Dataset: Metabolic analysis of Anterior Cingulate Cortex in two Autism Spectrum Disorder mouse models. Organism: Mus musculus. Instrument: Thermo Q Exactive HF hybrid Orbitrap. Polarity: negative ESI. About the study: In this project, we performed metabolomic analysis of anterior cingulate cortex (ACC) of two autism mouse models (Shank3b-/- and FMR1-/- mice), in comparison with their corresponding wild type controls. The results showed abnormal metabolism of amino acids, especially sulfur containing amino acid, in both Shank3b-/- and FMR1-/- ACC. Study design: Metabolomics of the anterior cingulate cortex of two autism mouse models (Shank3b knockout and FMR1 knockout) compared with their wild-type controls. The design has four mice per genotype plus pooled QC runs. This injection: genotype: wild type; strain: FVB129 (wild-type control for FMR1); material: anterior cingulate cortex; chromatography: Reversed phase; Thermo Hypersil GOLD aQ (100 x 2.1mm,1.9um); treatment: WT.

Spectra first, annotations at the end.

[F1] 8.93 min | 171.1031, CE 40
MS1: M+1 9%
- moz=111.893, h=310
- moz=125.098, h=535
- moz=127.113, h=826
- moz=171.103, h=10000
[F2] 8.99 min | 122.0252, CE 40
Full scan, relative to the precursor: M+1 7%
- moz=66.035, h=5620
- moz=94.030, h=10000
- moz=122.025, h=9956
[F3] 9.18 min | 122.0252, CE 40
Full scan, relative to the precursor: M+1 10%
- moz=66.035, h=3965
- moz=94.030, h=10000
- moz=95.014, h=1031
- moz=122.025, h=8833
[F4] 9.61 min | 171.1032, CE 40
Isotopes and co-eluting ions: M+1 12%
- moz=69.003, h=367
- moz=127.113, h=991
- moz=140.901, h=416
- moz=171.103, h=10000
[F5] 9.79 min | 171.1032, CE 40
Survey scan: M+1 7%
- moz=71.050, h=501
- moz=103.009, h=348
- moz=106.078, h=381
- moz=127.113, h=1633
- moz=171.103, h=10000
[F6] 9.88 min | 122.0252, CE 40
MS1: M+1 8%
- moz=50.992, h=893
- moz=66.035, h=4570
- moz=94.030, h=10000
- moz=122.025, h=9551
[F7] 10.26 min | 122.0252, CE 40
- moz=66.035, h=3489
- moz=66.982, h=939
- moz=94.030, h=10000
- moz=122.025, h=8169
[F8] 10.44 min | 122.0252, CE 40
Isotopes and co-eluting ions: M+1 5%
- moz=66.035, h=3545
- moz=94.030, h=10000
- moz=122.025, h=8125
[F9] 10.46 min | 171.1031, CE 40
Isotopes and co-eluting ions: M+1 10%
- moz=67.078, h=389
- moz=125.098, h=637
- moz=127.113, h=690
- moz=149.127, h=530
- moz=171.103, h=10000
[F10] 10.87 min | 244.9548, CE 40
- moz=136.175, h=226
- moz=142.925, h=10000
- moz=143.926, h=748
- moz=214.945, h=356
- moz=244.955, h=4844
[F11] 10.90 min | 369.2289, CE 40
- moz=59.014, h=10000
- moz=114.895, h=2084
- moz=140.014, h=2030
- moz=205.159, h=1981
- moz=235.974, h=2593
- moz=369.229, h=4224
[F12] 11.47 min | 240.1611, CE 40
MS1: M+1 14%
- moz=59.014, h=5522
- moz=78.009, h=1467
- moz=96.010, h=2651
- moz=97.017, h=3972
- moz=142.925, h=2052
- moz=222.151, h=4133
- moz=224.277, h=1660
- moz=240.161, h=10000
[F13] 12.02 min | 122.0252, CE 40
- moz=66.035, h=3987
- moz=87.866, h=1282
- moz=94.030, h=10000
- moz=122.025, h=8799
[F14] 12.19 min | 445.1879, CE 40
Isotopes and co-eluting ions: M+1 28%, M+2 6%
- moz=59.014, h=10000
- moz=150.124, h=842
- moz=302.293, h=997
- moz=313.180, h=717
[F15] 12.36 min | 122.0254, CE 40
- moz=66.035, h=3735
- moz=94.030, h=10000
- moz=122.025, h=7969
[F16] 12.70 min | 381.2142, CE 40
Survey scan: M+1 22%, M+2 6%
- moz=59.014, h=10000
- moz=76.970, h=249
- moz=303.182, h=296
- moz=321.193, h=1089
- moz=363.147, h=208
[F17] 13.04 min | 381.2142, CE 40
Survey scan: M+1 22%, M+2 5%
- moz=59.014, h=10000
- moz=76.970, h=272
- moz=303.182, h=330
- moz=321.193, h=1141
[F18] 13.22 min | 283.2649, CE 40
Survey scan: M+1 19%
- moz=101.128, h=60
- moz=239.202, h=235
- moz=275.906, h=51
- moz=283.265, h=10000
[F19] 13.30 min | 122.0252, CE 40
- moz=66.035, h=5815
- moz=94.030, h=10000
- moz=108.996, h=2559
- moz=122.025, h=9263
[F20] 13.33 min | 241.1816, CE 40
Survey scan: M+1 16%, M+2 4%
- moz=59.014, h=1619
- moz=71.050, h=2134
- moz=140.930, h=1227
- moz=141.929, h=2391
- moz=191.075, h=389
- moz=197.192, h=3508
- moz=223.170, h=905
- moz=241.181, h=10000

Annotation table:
F1 (171.1031): The ion is C9H15O3-.
Peak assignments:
  125.098: C8H13O-
  127.113: C8H15O-
  171.103: precursor
F2 (122.0252): Likely formula C6H5NO2 ([M-H]-, ion C6H4NO2-). Estimated probability 0.99.
Peak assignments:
  66.035: C4H4N-
  94.030: C5H4NO-
  122.025: precursor
Ranked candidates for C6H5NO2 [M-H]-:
  1H-pyrrole-2,5-dicarbaldehyde, O=Cc1ccc(C=O)[nH]1, p=0.08
  1H-pyrrole-2,4-dicarbaldehyde, O=Cc1c[nH]c(C=O)c1, p=0.05
  none of these, p=0.87
F3 (122.0252): Likely formula C6H5NO2 ([M-H]-, ion C6H4NO2-).
Peak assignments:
  66.035: C4H4N-
  94.030: C5H4NO-
  95.014: C5H3O2-
  122.025: precursor
Ranked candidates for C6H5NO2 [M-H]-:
  1-ethenylpyrrole-2,3-dione, C=CN1C=CC(=O)C1=O, p=0.06
  3H-pyrrole-2,4-dicarbaldehyde, O=CC1=CN=C(C=O)C1, p=0.03
  2-oxo-2-(1H-pyrrol-2-yl)acetaldehyde, O=CC(=O)c1ccc[nH]1, p=0.03
  5-hydroxypyridine-2-carbaldehyde, O=Cc1ccc(O)cn1, p=0.03
  none of these, p=0.85
F4 (171.1032): The ion is C9H15O3-. Estimated probability 0.98.
Peak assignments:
  127.113: C8H15O-
  171.103: precursor
F5 (171.1032): The ion is C9H15O3-.
Peak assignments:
  71.050: C4H7O-
  127.113: C8H15O-
  171.103: precursor
F6 (122.0252): Likely formula C6H5NO2 ([M-H]-, ion C6H4NO2-).
Peak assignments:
  66.035: C4H4N-
  94.030: C5H4NO-
  122.025: precursor
Ranked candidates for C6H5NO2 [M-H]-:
  1H-pyrrole-2,5-dicarbaldehyde, O=Cc1ccc(C=O)[nH]1, p=0.11
  1H-pyrrole-2,4-dicarbaldehyde, O=Cc1c[nH]c(C=O)c1, p=0.11
  1H-pyrrole-2,3-dicarbaldehyde, O=Cc1cc[nH]c1C=O, p=0.04
  none of these, p=0.74
F7 (122.0252): Likely formula C6H5NO2 ([M-H]-, ion C6H4NO2-).
Peak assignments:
  66.035: C4H4N-
  94.030: C5H4NO-
  122.025: precursor
Ranked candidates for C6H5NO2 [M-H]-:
  3-Hydroxyisonicotinaldehyde, O=Cc1ccncc1O, p=0.12
  4-oxo-1H-pyridine-2-carbaldehyde, O=Cc1cc(=O)cc[nH]1, p=0.05
  2-methylpyridine-3,4-dione, CC1=NC=CC(=O)C1=O, p=0.04
  none of these, p=0.79
F8 (122.0252): Likely formula C6H5NO2 ([M-H]-, ion C6H4NO2-). Estimated probability 0.99.
Peak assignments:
  66.035: C4H4N-
  94.030: C5H4NO-
  122.025: precursor
Ranked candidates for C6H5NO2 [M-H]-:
  1H-pyrrole-2,5-dicarbaldehyde, O=Cc1ccc(C=O)[nH]1, p=0.08
  1H-pyrrole-2,4-dicarbaldehyde, O=Cc1c[nH]c(C=O)c1, p=0.05
  none of these, p=0.87
F9 (171.1031): The ion is C9H15O3-. Estimated probability 0.99.
Peak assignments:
  125.098: C8H13O-
  127.113: C8H15O-
  171.103: precursor
F10 (244.9548): Formula only (level 4): C5H6BrF3N2O, [M-H]-.
Peak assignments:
  142.925: C3BrN2-
  244.955: precursor
F11 (369.2289): The ion is C20H33O6-.
Peak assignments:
  59.014: C2H3O2-
  369.229: precursor
Ranked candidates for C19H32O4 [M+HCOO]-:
  1-Acetoxy-2-hydroxy-16-heptadecyn-4-one, C#CCCCCCCCCCCCC(=O)CC(O)COC(C)=O, p=0.25
  none of these, p=0.75
F12 (240.1611): Likely formula C13H23NO3 ([M-H]-, ion C13H22NO3-). Estimated probability 0.79.
Peak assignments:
  59.014: C2H3O2-
  96.010: C4H2NO2-
  97.017: C4H3NO2-•
  222.151: C13H20NO2-
  240.161: precursor
F13 (122.0252): Likely formula C6H5NO2 ([M-H]-, ion C6H4NO2-). Estimated probability 0.92.
Peak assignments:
  66.035: C4H4N-
  94.030: C5H4NO-
  122.025: precursor
Ranked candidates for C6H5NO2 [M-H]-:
  1-ethenylpyrrole-2,3-dione, C=CN1C=CC(=O)C1=O, p=0.06
  5-hydroxypyridine-2-carbaldehyde, O=Cc1ccc(O)cn1, p=0.03
  3H-pyrrole-2,4-dicarbaldehyde, O=CC1=CN=C(C=O)C1, p=0.03
  none of these, p=0.88
F14 (445.1879): The ion is C24H29O8-. Estimated probability 0.92.
Peak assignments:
  59.014: C2H3O2-
F15 (122.0254): Likely formula C6H5NO2 ([M-H]-, ion C6H4NO2-). Estimated probability 0.99.
Peak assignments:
  66.035: C4H4N-
  94.030: C5H4NO-
  122.025: precursor
Ranked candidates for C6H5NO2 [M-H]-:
  1H-pyrrole-2,5-dicarbaldehyde, O=Cc1ccc(C=O)[nH]1, p=0.08
  1H-pyrrole-2,4-dicarbaldehyde, O=Cc1c[nH]c(C=O)c1, p=0.05
  none of these, p=0.87
F16 (381.2142): The ion is best explained as C17H33O9-.
Peak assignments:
  59.014: C2H3O2-
  321.193: C15H29O7-
F17 (381.2142): Level 4: C17H33O9-.
Peak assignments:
  59.014: C2H3O2-
  321.193: C15H29O7-
F18 (283.2649): The ion is C18H35O2-. May be an in-source fragment. Estimated probability 0.98.
Peak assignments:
  239.202: C15H27O2-
  283.265: precursor
F19 (122.0252): Likely formula C6H5NO2 ([M-H]-, ion C6H4NO2-).
Peak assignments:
  66.035: C4H4N-
  94.030: C5H4NO-
  122.025: precursor
Ranked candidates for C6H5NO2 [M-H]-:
  3-hydroxypyridine-2-carbaldehyde, O=Cc1ncccc1O, p=0.12
  4-oxo-1H-pyridine-2-carbaldehyde, O=Cc1cc(=O)cc[nH]1, p=0.05
  none of these, p=0.83
F20 (241.1816): Likely formula C14H26O3 ([M-H]-, ion C14H25O3-).
Peak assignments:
  59.014: C2H3O2-
  71.050: C4H7O-
  197.192: C13H25O-
  241.181: precursor
Ranked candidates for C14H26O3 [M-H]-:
  4-keto myristic acid, CCCCCCCCCCC(=O)CCC(=O)O, p=0.07
  12-oxotetradecanoic acid, CCC(=O)CCCCCCCCCCC(=O)O, p=0.03
  none of these, p=0.90
